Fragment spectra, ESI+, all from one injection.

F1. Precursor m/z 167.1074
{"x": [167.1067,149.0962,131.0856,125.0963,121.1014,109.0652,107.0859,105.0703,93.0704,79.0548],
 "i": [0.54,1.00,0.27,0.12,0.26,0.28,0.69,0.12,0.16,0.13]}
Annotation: Ion formula C10H15O2+; adduct and structure open. tR 304 s.
Peaks: 79.0548 C6H7+; 93.0704 C7H9+; 105.0703 C8H9+; 107.0859 C8H11+; 109.0652 C7H9O+; 121.1014 C9H13+; 125.0963 C8H13O+; 131.0856 C10H11+; 149.0962 C10H13O+; 167.1067 C10H15O2+ precursor

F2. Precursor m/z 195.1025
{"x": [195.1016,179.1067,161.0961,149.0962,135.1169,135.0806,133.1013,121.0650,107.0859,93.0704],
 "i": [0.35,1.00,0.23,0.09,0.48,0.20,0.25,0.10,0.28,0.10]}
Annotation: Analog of Loliolide (CC1(C)CC(O)CC2(C)OC(=O)C=C12); mass difference -2.0157, -H2. That gives C11H14O3 ([M+H]+). Likely change: two fewer hydrogens (one more ring or double bond). Treat the relationship as a lead only. tR 305 s.
Peaks: 93.0704 C7H9+; 107.0859 C8H11+; 121.0650 C8H9O+; 133.1013 C10H13+; 135.0806 C9H11O+; 149.0962 C10H13O+; 195.1016 C11H15O3+ precursor

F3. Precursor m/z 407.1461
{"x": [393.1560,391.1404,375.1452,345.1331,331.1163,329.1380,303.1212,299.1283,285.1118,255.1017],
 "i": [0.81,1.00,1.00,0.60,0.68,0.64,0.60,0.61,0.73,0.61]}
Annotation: Not annotated. tR 306 s.

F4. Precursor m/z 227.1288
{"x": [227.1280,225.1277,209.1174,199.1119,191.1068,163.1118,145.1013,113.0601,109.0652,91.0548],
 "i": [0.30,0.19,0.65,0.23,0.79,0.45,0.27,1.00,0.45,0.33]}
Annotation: C12H19O4+; most likely C12H18O4 as [M+H]+. No structure assigned. tR 307 s.
Peaks: 91.0548 C7H7+; 109.0652 C7H9O+; 113.0601 C6H9O2+; 145.1013 C11H13+; 163.1118 C11H15O+; 191.1068 C12H15O2+; 209.1174 C12H17O3+; 227.1280 C12H19O4+ precursor

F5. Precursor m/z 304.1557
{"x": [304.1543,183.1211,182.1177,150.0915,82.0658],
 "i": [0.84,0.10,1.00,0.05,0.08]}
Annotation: Neutral formula C17H21NO4 ([M+H]+); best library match Cocaine, SMILES COC(=O)C1C(OC(=O)c2ccccc2)CC2CCC1N2C. tR 307 s.
Peaks: 82.0658 C5H8N+; 150.0915 C9H12NO+; 182.1177 C10H16NO2+ (piece *C1CC2CCC(C1C(=O)OC)N2C); 304.1543 C17H22NO4+ precursor

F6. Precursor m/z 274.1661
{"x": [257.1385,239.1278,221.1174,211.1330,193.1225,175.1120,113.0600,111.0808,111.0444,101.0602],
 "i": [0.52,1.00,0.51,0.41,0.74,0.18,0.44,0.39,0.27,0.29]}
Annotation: Ion formula C13H24NO5+; adduct and structure open. tR 307 s.
Peaks: 101.0602 C5H9O2+; 111.0444 C6H7O2+; 111.0808 C7H11O+; 113.0600 C6H9O2+; 175.1120 C12H15O+; 193.1225 C12H17O2+; 211.1330 C12H19O3+; 221.1174 C13H17O3+; 239.1278 C13H19O4+; 257.1385 C13H21O5+

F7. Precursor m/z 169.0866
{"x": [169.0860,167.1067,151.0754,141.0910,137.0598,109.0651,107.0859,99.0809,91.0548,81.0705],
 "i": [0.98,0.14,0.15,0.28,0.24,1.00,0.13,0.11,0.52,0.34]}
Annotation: Ion formula C9H13O3+; adduct and structure open. tR 309 s.
Peaks: 81.0705 C6H9+; 91.0548 C7H7+; 99.0809 C6H11O+; 107.0859 C8H11+; 109.0651 C7H9O+; 137.0598 C8H9O2+; 141.0910 C8H13O2+; 151.0754 C9H11O2+; 169.0860 C9H13O3+ precursor

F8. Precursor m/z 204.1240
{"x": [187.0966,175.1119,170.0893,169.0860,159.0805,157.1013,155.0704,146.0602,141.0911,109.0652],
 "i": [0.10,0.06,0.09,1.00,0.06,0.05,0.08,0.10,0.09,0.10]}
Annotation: C9H18NO4+; most likely C9H14O4 as [M+NH4]+. No structure assigned. tR 310 s.
Peaks: 109.0652 C7H9O+; 141.0911 C8H13O2+; 155.0704 C8H11O3+; 169.0860 C9H13O3+; 187.0966 C9H15O4+

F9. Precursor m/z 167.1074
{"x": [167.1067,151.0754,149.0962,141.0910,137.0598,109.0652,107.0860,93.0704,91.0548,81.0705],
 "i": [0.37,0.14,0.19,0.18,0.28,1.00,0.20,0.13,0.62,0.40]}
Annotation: Ion formula C10H15O2+; adduct and structure open. tR 310 s.
Peaks: 81.0705 C6H9+; 91.0548 C7H7+; 93.0704 C7H9+; 107.0860 C8H11+; 109.0652 C7H9O+; 137.0598 C8H9O2+; 141.0910 C8H13O2+; 149.0962 C10H13O+; 151.0754 C9H11O2+; 167.1067 C10H15O2+ precursor

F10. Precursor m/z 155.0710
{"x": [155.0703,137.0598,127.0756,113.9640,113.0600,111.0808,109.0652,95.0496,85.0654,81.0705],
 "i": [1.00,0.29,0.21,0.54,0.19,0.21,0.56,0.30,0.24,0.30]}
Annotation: Ion formula C8H11O3+; adduct and structure open. tR 312 s.
Peaks: 81.0705 C6H9+; 85.0654 C5H9O+; 95.0496 C6H7O+; 109.0652 C7H9O+; 111.0808 C7H11O+; 113.0600 C6H9O2+; 127.0756 C7H11O2+; 137.0598 C8H9O2+; 155.0703 C8H11O3+ precursor

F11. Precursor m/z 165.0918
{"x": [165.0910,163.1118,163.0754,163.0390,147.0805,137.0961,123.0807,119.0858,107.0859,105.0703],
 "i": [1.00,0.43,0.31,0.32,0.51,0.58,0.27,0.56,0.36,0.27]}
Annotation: Ion formula C10H13O2+; adduct and structure open. tR 312 s.
Peaks: 105.0703 C8H9+; 107.0859 C8H11+; 119.0858 C9H11+; 123.0807 C8H11O+; 137.0961 C9H13O+; 147.0805 C10H11O+; 165.0910 C10H13O2+ precursor

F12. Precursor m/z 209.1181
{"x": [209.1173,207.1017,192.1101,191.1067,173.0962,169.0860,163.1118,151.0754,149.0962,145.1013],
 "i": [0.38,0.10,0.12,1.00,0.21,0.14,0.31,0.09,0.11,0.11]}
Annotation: Ion formula C12H17O3+; adduct and structure open. tR 312 s.
Peaks: 145.1013 C11H13+; 149.0962 C10H13O+; 151.0754 C9H11O2+; 163.1118 C11H15O+; 169.0860 C9H13O3+; 173.0962 C12H13O+; 191.1067 C12H15O2+; 209.1173 C12H17O3+ precursor

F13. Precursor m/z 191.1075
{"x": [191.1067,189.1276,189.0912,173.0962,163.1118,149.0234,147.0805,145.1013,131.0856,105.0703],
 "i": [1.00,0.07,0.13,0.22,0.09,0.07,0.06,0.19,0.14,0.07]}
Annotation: Ion formula C12H15O2+; adduct and structure open. Possibly an in-source product of F12. tR 312 s.
Peaks: 105.0703 C8H9+; 131.0856 C10H11+; 145.1013 C11H13+; 147.0805 C10H11O+; 163.1118 C11H15O+; 173.0962 C12H13O+; 191.1067 C12H15O2+ precursor

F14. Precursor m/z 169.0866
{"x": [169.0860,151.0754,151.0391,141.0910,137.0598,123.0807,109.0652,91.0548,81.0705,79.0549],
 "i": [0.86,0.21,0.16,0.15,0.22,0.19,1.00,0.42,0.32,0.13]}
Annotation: Ion formula C9H13O3+; adduct and structure open. tR 315 s.
Peaks: 79.0549 C6H7+; 81.0705 C6H9+; 91.0548 C7H7+; 109.0652 C7H9O+; 123.0807 C8H11O+; 137.0598 C8H9O2+; 141.0910 C8H13O2+; 151.0754 C9H11O2+; 169.0860 C9H13O3+ precursor

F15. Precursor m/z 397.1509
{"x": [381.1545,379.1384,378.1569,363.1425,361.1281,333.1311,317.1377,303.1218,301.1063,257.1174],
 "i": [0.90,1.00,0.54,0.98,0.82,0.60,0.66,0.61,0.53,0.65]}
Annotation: C19H25O9+; most likely C19H24O9 as [M+H]+. No structure assigned. tR 316 s.
Peaks: 257.1174 C16H17O3+; 361.1281 C19H21O7+; 379.1384 C19H23O8+

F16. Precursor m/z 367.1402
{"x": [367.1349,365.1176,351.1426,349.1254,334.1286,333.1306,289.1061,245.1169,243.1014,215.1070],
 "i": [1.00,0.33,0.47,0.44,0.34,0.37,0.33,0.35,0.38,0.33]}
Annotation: No annotation. tR 316 s.

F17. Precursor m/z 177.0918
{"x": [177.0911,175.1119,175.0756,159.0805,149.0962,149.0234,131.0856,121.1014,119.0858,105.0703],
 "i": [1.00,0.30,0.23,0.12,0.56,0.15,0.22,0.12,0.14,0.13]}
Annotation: Ion formula C11H13O2+; adduct and structure open. tR 317 s.
Peaks: 105.0703 C8H9+; 119.0858 C9H11+; 121.1014 C9H13+; 131.0856 C10H11+; 149.0962 C10H13O+; 159.0805 C11H11O+; 177.0911 C11H13O2+ precursor

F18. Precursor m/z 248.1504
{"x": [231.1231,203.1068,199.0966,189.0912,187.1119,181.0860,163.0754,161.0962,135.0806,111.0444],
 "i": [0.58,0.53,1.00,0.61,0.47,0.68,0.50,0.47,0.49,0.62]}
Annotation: C11H22NO5+; most likely C11H18O5 as [M+NH4]+. No structure assigned. tR 317 s.
Peaks: 111.0444 C6H7O2+; 135.0806 C9H11O+; 163.0754 C10H11O2+; 181.0860 C10H13O3+; 199.0966 C10H15O4+; 231.1231 C11H19O5+

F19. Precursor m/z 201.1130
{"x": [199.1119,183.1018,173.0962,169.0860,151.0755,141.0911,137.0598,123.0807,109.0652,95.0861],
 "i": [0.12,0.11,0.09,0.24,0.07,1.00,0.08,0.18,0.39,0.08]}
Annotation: C10H17O4+; most likely C10H16O4 as [M+H]+. No structure assigned. tR 319 s.
Peaks: 95.0861 C7H11+; 109.0652 C7H9O+; 123.0807 C8H11O+; 137.0598 C8H9O2+; 141.0911 C8H13O2+; 151.0755 C9H11O2+; 169.0860 C9H13O3+; 183.1018 C10H15O3+

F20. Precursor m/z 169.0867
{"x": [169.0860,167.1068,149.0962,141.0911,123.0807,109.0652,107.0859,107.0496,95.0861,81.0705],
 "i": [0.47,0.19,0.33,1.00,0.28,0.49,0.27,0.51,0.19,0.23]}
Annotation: Ion formula C9H13O3+; adduct and structure open. tR 320 s.
Peaks: 81.0705 C6H9+; 95.0861 C7H11+; 107.0496 C7H7O+; 107.0859 C8H11+; 109.0652 C7H9O+; 123.0807 C8H11O+; 141.0911 C8H13O2+; 169.0860 C9H13O3+ precursor

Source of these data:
Listed for the study as a whole: Synechococcus, environmental samples
Acquired on: Q Exactive HF-X
Preparation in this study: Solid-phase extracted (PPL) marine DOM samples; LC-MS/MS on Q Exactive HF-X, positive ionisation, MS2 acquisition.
Method: positive mode, MS2, Q Exactive HF-X
Dataset: DOM Interlab-LCMS 2021 - lab 18
